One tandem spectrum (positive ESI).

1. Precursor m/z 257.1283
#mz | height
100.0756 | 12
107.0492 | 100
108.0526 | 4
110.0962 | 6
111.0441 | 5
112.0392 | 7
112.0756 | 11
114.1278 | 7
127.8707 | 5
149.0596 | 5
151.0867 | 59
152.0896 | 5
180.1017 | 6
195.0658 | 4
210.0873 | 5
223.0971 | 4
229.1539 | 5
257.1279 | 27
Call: The ion is C15H17N2O2+. It comes off at 67 s.
Peak formulas, by exact mass: 257.1279 C15H17N2O2+ (precursor); 180.1017 C10H14NO2+; 151.0867 C8H11N2O+; 149.0596 C9H9O2+; 112.0756 C6H10NO+; 112.0392 C5H6NO2+; 111.0441 C6H7O2+; 110.0962 C7H12N+; 107.0492 C7H7O+; 100.0756 C5H10NO+

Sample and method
Species: Homo sapiens
MS platform: Q Exactive
Clinical group: schizophrenia
Material: stool
Method: positive mode, Q Exactive
Study: Schizophrenia and aging study
Keywords: Metabolomics, Stool, LC/MS
